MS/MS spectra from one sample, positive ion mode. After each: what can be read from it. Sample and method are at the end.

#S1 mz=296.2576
156.050 3
243.210 13 C18H27+ (2 H2O + NH3 lost)
279.255 100
Assignment: The ion is C18H34NO2+. (p = 0.90). tR 15.1 min.

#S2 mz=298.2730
95.086 71 C7H11+
97.101 52 C7H13+
109.101 45 C8H13+
111.117 32 C8H15+
121.101 17 C9H13+
123.117 33 C9H15+
133.101 20 C10H13+
137.132 33 C10H17+
147.117 18 C11H15+
155.143 100 C10H19O+
161.132 18 C12H17+
165.127 18
235.242 28 C17H31+ (CH5NO2 lost)
245.226 90 C18H29+ (2 H2O + NH3 lost)
253.252 62 C17H33O+ (CH3NO lost)
263.237 82 C18H31O+ (H2O + NH3 lost)
281.247 86 C18H33O2+ (NH3 lost)
298.274 39 C18H36NO2+ (precursor)
Assignment: The ion is C18H36NO2+. Class: Fatty Acyls. (p = 1.00). tR 15.4 min.

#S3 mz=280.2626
95.086 18 C7H11+
97.101 9 C7H13+
109.101 20 C8H13+
114.091 9 C6H12NO+
121.101 9 C9H13+
123.117 13 C9H15+
128.107 8 C7H14NO+
133.101 9 C10H13+
135.117 9 C10H15+
147.117 9 C11H15+
149.132 10 C11H17+
161.132 9
163.148 9 C12H19+
165.164 10 C12H21+
179.179 9 C13H23+
245.226 66 C18H29+ (H2O + NH3 lost)
263.237 83 C18H31O+ (NH3 lost)
280.263 100 C18H34NO+ (precursor)
Assignment: The ion is C18H34NO+. (p = 1.00). tR 16.5 min.

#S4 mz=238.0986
116.968 3
117.971 2
125.015 21 C7H6Cl+
152.026 4 C8H7ClN+ (C5H10O lost)
163.031 2 C10H8Cl+ (C3H9NO lost)
179.062 26 C11H12Cl+ (C2H5NO lost)
189.046 3 C12H10Cl+ (CH7NO lost)
195.036 2
196.039 4
207.057 42 C12H12ClO+ (CH5N lost)
220.088 44 C13H15ClN+ (H2O lost)
238.099 100 C13H17ClNO+ (precursor)
Assignment: Ketamine, CNC1(c2ccccc2Cl)CCCCC1=O or a close isomer (C13H16ClNO, [M+H]+). Class: Benzene and substituted derivatives. (p = 0.95). tR 16.6 min.
Chance of each structure for C13H16ClNO [M+H]+: Ketamine, CNC1(c2ccccc2Cl)CCCCC1=O: 0.46 | something else: 0.54

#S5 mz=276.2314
107.085 4 C8H11+
119.085 4 C9H11+
121.101 7 C9H13+
124.112 6 C8H14N+
133.101 7 C10H13+
135.117 10 C10H15+
147.080 12 C10H11O+
147.117 14 C11H15+
149.132 14 C11H17+
161.132 20 C12H17+
163.148 7 C12H19+
173.132 5 C13H17+
175.148 14 C13H19+
185.132 5
217.195 6 C16H25+ (C2H5NO lost)
241.195 24 C18H25+ (H2O + NH3 lost)
259.205 100 C18H27O+ (NH3 lost)
276.231 75 C18H30NO+ (precursor)
Assignment: The ion is C18H30NO+. (p = 0.98). tR 16.8 min.

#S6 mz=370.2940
102.092 5
106.086 11
107.089 5
116.968 22
120.103 7
121.065 62 C8H9O+
128.953 4
133.086 30
139.075 8 C8H11O2+
165.091 68 C10H13O2+
195.036 96
202.771 4
212.169 4
227.128 100 C12H19O4+
238.880 4
276.221 4
314.002 6
328.082 27
Assignment: Likely formula C21H36O4 ([M+NH4]+, ion C21H40NO4+). (p = 0.93). tR 17.5 min.

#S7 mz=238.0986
116.968 10
117.971 5
125.015 84 C7H6Cl+ chlorobenzyl
152.026 12 C8H7ClN+ (C5H10O lost)
163.031 15 C10H8Cl+ (C3H9NO lost)
165.010 4
179.062 83 C11H12Cl+ (C2H5NO lost)
189.046 12 C12H10Cl+ (CH7NO lost)
196.039 5
207.057 81 C12H12ClO+ (CH5N lost)
220.088 100 C13H15ClN+ (H2O lost)
238.099 74 C13H17ClNO+ (precursor)
Assignment: [M+H]+ of Ketamine (C13H16ClNO); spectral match. CNC1(c2ccccc2Cl)CCCCC1=O. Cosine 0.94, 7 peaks. tR 17.7 min.

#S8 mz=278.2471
95.086 16 C7H11+
109.101 17 C8H13+
121.101 9 C9H13+
123.117 18 C9H15+
135.117 10 C10H15+
137.132 11 C10H17+
147.117 5 C11H15+
149.132 12 C11H17+
151.148 5 C11H19+
159.117 5
161.132 6 C12H17+
163.148 13 C12H19+
173.132 8
177.164 9 C13H21+
187.148 6
243.211 38 C18H27+ (H2O + NH3 lost)
261.221 94 C18H29O+ (NH3 lost)
278.247 100 C18H32NO+ (precursor)
Assignment: The ion is C18H32NO+. (p = 0.98). tR 17.7 min.

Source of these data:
Source: Mus musculus
Acquired on: LTQ Orbitrap Velos
Method: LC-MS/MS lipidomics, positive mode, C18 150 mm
Strain: C57BL/6J
Material: brain cortex
Extract: MPLEx chloroform/methanol, lipid phase
Time: 1 days
Treatment: wild-type West Nile virus
Data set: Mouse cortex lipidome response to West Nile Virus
